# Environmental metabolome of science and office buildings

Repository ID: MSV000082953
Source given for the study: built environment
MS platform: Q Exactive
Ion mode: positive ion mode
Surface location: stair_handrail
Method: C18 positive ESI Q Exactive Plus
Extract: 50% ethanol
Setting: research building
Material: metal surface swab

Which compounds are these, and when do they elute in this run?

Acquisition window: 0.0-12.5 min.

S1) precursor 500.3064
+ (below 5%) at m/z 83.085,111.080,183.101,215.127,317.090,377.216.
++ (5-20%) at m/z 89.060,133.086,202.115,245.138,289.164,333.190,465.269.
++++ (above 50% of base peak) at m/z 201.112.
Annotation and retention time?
Likely formula C22H42O11 ([M+NH4]+, ion C22H46NO11+). It comes off at 3.94 min.
Peak assignments: 465.269: C22H41O10+; 245.138: C12H21O5+; 201.112: C10H17O4+; 183.101: C10H15O3+; 133.086: C6H13O3+; 89.060: C4H9O2+; 83.085: C6H11+

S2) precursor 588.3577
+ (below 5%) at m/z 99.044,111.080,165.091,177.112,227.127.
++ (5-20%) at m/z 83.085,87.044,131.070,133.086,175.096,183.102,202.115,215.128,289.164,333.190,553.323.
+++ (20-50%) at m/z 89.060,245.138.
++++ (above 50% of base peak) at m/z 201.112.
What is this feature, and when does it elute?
Likely formula C26H50O13 ([M+NH4]+, ion C26H54NO13+). Class: Fatty Acyls. It comes off at 4.08 min.
Peak assignments: 289.164: C14H25O6+; 245.138: C12H21O5+; 215.128: C11H19O4+; 201.112: C10H17O4+; 183.102: C10H15O3+; 177.112: C8H17O4+; 175.096: C8H15O4+; 133.086: C6H13O3+; 131.070: C6H11O3+; 111.080: C7H11O+; 99.044: C5H7O2+; 89.060: C4H9O2+; 87.044: C4H7O2+; 83.085: C6H11+
Ranked candidates for C26H50O13 [M+NH4]+: O=C(CCCCCCC(=O)OCCOCCOCCOCCOCCO)OCCOCCOCCOCCO (in silico) 0.19; other 0.81

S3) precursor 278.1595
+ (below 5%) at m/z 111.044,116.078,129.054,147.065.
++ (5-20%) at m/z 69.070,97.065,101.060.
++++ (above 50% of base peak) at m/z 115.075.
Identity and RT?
Likely formula C12H20O6 ([M+NH4]+, ion C12H24NO6+). It comes off at 3.66 min.
Peak assignments: 147.065: C6H11O4+; 129.054: C6H9O3+; 115.075: C6H11O2+; 101.060: C5H9O2+; 97.065: C6H9O+; 69.070: C5H9+
Ranked candidates for C12H20O6 [M+NH4]+: 6-(5-carboxypentoxy)-6-oxohexanoic acid, O=C(O)CCCCCOC(=O)CCCCC(=O)O 0.21; 2-hydroxy-2-(3-hydroxypentyl)-1,3-dioxonane-4,9-dione, CCC(O)CCC1(O)OC(=O)CCCCC(=O)O1 0.05; 2-hydroxy-2-(5-hydroxypentan-2-yl)-1,3-dioxonane-4,9-dione, CC(CCCO)C1(O)OC(=O)CCCCC(=O)O1 0.03; other 0.71

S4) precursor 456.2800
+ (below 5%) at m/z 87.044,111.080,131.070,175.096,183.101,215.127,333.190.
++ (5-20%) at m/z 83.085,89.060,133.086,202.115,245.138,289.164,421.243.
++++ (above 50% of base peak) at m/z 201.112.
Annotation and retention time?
Likely formula C20H38O10 ([M+NH4]+, ion C20H42NO10+). It comes off at 3.88 min.
Peak assignments: 421.243: C20H37O9+; 245.138: C12H21O5+; 201.112: C10H17O4+; 183.101: C10H15O3+; 133.086: C6H13O3+; 89.060: C4H9O2+; 87.044: C4H7O2+; 83.085: C6H11+
Ranked candidates for C20H38O10 [M+NH4]+: O=C(O)CCCCCCC(=O)OCCOCCOCCOCCOCCOCCO (in silico) 0.18; other 0.82

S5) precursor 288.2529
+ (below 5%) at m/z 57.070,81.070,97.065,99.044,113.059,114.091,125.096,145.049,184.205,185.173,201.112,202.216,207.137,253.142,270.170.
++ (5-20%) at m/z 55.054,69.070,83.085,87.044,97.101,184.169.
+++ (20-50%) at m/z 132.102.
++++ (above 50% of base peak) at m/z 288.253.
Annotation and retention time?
Ion formula C16H34NO3+; adduct and structure open. It comes off at 3.72 min.
Peak assignments: 288.253: C16H34NO3+ (precursor); 202.216: C12H28NO+; 184.169: C11H22NO+; 132.102: C6H14NO2+; 114.091: C6H12NO+; 97.101: C7H13+; 87.044: C4H7O2+; 83.085: C6H11+; 69.070: C5H9+; 57.070: C4H9+; 55.054: C4H7+

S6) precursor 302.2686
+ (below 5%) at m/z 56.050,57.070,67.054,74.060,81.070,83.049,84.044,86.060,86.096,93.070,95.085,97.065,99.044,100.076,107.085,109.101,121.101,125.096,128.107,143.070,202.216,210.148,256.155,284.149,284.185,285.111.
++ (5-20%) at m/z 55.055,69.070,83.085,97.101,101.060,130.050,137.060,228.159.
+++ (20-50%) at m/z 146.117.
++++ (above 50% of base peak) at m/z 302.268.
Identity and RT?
Ion formula C17H36NO3+; adduct and structure open. It comes off at 3.86 min.
Peak assignments: 302.268: C17H36NO3+ (precursor); 202.216: C12H28NO+; 146.117: C7H16NO2+; 143.070: C7H11O3+; 128.107: C7H14NO+; 125.096: C8H13O+; 121.101: C9H13+; 109.101: C8H13+; 107.085: C8H11+; 101.060: C5H9O2+; 100.076: C5H10NO+; 99.044: C5H7O2+; 97.101: C7H13+; 97.065: C6H9O+; 95.085: C7H11+; 93.070: C7H9+; 86.096: C5H12N+; 86.060: C4H8NO+; 84.044: C4H6NO+; 83.085: C6H11+; 83.049: C5H7O+; 81.070: C6H9+; 74.060: C3H8NO+; 69.070: C5H9+; 67.054: C5H7+; 57.070: C4H9+; 56.050: C3H6N+; 55.055: C4H7+

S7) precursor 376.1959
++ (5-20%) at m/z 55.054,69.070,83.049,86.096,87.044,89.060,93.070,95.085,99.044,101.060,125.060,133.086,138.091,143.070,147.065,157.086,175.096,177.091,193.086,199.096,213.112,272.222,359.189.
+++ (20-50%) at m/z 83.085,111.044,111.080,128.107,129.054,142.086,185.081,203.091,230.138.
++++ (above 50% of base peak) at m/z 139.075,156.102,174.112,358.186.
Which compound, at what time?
Ion formula C17H30NO8+; adduct and structure open. It comes off at 3.41 min.
Peak assignments: 358.186: C17H28NO7+; 230.138: C11H20NO4+; 213.112: C11H17O4+; 203.091: C9H15O5+; 199.096: C10H15O4+; 193.086: C11H13O3+; 185.081: C9H13O4+; 177.091: C11H13O2+; 175.096: C8H15O4+; 174.112: C8H16NO3+; 157.086: C8H13O3+; 156.102: C8H14NO2+; 147.065: C6H11O4+; 143.070: C7H11O3+; 142.086: C7H12NO2+; 139.075: C8H11O2+; 138.091: C8H12NO+; 133.086: C6H13O3+; 129.054: C6H9O3+; 128.107: C7H14NO+; 125.060: C7H9O2+; 111.080: C7H11O+; 111.044: C6H7O2+; 101.060: C5H9O2+; 99.044: C5H7O2+; 95.085: C7H11+; 93.070: C7H9+; 89.060: C4H9O2+; 87.044: C4H7O2+; 86.096: C5H12N+; 83.085: C6H11+; 83.049: C5H7O+; 69.070: C5H9+; 55.054: C4H7+

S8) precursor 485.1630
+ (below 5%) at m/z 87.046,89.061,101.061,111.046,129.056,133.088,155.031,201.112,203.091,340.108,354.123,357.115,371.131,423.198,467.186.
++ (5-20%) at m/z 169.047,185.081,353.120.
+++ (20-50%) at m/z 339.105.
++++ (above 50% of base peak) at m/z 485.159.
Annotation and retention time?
Likely formula C20H30O12 ([M+Na]+, ion C20H30NaO12+). It comes off at 3.87 min.
Peak assignments: 485.159: C20H30NaO12+ (precursor); 357.115: C14H22NaO9+; 353.120: C15H22NaO8+; 339.105: C14H20NaO8+; 201.112: C10H17O4+; 185.081: C9H13O4+; 169.047: C6H10NaO4+; 155.031: C5H8NaO4+

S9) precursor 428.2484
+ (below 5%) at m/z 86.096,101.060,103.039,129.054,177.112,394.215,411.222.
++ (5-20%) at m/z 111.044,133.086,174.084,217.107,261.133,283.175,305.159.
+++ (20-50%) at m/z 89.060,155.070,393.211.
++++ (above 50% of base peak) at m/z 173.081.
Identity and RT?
Likely formula C18H34O10 ([M+NH4]+, ion C18H38NO10+). It comes off at 3.32 min.
Peak assignments: 393.211: C18H33O9+; 283.175: C12H27O7+; 217.107: C10H17O5+; 173.081: C8H13O4+; 155.070: C8H11O3+; 133.086: C6H13O3+; 129.054: C6H9O3+; 111.044: C6H7O2+; 89.060: C4H9O2+
Ranked candidates for C18H34O10 [M+NH4]+: O=C(O)CCCCC(=O)OCCOCCOCCOCCOCCOCCO 0.47; bis[2-[2-(2-hydroxyethoxy)ethoxy]ethyl] hexanedioate, O=C(CCCCC(=O)OCCOCCOCCO)OCCOCCOCCO 0.03; other 0.50

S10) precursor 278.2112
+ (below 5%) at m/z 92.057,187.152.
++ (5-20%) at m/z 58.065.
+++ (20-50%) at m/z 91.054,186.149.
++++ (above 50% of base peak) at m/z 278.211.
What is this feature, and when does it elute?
Likely formula C17H28NO2 ([M]+, ion C17H28NO2+). It comes off at 3.30 min.
Peak assignments: 278.211: C17H28NO2+ (precursor); 186.149: C10H20NO2+; 91.054: C7H7+; 58.065: C3H8N+
Ranked candidates for C17H28NO2 [M]+: C[N+](C)(CCCCCCCC(=O)O)Cc1ccccc1 (in silico) 0.24; other 0.76

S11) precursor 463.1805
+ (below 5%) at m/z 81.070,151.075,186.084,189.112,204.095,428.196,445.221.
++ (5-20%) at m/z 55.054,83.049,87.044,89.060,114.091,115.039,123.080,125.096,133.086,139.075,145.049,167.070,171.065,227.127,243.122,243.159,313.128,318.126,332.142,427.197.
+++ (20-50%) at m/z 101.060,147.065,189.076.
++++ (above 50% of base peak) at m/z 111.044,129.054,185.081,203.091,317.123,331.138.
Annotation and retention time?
Ion formula C20H31O12+; adduct and structure open. It comes off at 3.87 min.
Peak assignments: 331.138: C15H23O8+; 317.123: C14H21O8+; 313.128: C15H21O7+; 243.159: C13H23O4+; 243.122: C12H19O5+; 227.127: C12H19O4+; 203.091: C9H15O5+; 189.076: C8H13O5+; 185.081: C9H13O4+; 171.065: C8H11O4+; 167.070: C9H11O3+; 147.065: C6H11O4+; 145.049: C6H9O4+; 139.075: C8H11O2+; 133.086: C6H13O3+; 129.054: C6H9O3+; 125.096: C8H13O+; 123.080: C8H11O+; 115.039: C5H7O3+; 111.044: C6H7O2+; 101.060: C5H9O2+; 89.060: C4H9O2+; 87.044: C4H7O2+; 83.049: C5H7O+; 81.070: C6H9+; 55.054: C4H7+

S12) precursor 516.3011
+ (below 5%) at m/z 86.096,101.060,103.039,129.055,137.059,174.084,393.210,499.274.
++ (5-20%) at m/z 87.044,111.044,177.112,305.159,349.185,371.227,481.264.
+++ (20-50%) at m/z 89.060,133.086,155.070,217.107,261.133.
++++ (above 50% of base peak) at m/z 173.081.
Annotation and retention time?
Likely formula C22H42O12 ([M+NH4]+, ion C22H46NO12+). It comes off at 3.53 min.
Peak assignments: 481.264: C22H41O11+; 371.227: C16H35O9+; 261.133: C12H21O6+; 217.107: C10H17O5+; 177.112: C8H17O4+; 173.081: C8H13O4+; 155.070: C8H11O3+; 133.086: C6H13O3+; 129.055: C6H9O3+; 111.044: C6H7O2+; 103.039: C4H7O3+; 89.060: C4H9O2+; 87.044: C4H7O2+
Ranked candidates for C22H42O12 [M+NH4]+: O=C(O)CCCCC(=O)OCCOCCOCCOCCOCCOCCOCCOCCO 0.30; other 0.70

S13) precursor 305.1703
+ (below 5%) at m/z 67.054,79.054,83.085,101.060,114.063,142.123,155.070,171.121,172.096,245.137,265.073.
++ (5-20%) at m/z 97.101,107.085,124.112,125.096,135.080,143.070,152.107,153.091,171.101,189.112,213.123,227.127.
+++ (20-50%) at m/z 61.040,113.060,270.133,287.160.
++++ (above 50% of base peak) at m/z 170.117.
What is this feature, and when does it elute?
Likely formula C13H24N2O6 ([M+H]+, ion C13H25N2O6+). It comes off at 3.18 min.
Peak assignments: 287.160: C13H23N2O5+; 270.133: C13H20NO5+; 245.137: C12H21O5+; 227.127: C12H19O4+; 213.123: C10H17N2O3+; 189.112: C9H17O4+; 171.101: C9H15O3+; 170.117: C9H16NO2+; 153.091: C9H13O2+; 152.107: C9H14NO+; 143.070: C7H11O3+; 135.080: C9H11O+; 125.096: C8H13O+; 124.112: C8H14N+; 113.060: C6H9O2+; 107.085: C8H11+; 97.101: C7H13+; 83.085: C6H11+

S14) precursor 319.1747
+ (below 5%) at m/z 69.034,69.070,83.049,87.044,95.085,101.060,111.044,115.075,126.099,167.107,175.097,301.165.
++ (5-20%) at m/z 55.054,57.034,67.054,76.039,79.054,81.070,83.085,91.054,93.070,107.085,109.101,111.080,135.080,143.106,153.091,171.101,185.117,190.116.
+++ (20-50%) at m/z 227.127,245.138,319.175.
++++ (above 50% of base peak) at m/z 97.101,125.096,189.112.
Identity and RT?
Likely formula C15H26O7 ([M+H]+, ion C15H27O7+). It comes off at 3.27 min.
Peak assignments: 319.175: C15H27O7+ (precursor); 245.138: C12H21O5+; 227.127: C12H19O4+; 189.112: C9H17O4+; 185.117: C10H17O3+; 171.101: C9H15O3+; 153.091: C9H13O2+; 143.106: C8H15O2+; 135.080: C9H11O+; 125.096: C8H13O+; 111.080: C7H11O+; 109.101: C8H13+; 107.085: C8H11+; 101.060: C5H9O2+; 97.101: C7H13+; 93.070: C7H9+; 91.054: C7H7+; 87.044: C4H7O2+; 83.085: C6H11+; 81.070: C6H9+; 79.054: C6H7+; 69.070: C5H9+; 69.034: C4H5O+; 67.054: C5H7+; 57.034: C3H5O+; 55.054: C4H7+

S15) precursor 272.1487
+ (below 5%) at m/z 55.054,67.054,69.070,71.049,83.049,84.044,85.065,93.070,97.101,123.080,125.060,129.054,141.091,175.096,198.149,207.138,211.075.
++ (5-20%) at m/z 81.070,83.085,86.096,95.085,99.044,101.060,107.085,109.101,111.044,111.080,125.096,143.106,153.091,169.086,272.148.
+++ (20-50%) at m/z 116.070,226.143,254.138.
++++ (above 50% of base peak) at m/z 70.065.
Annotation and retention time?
Ion formula C13H22NO5+; adduct and structure open. It comes off at 3.28 min.
Peak assignments: 272.148: C13H22NO5+ (precursor); 254.138: C13H20NO4+; 226.143: C12H20NO3+; 169.086: C9H13O3+; 153.091: C9H13O2+; 143.106: C8H15O2+; 125.096: C8H13O+; 116.070: C5H10NO2+; 111.080: C7H11O+; 111.044: C6H7O2+; 109.101: C8H13+; 107.085: C8H11+; 101.060: C5H9O2+; 99.044: C5H7O2+; 97.101: C7H13+; 95.085: C7H11+; 86.096: C5H12N+; 83.085: C6H11+; 81.070: C6H9+; 71.049: C4H7O+; 70.065: C4H8N+; 67.054: C5H7+

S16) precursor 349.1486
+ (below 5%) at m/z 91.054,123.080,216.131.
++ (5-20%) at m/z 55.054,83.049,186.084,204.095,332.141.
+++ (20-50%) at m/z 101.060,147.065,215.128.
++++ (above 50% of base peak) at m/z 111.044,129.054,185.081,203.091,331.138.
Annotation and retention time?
Ion formula C15H25O9+; adduct and structure open. This ion alone may not settle the call. It comes off at 3.25 min.
Peak assignments: 331.138: C15H23O8+; 215.128: C11H19O4+; 203.091: C9H15O5+; 185.081: C9H13O4+; 147.065: C6H11O4+; 129.054: C6H9O3+; 123.080: C8H11O+; 111.044: C6H7O2+; 101.060: C5H9O2+; 91.054: C7H7+; 83.049: C5H7O+; 55.054: C4H7+
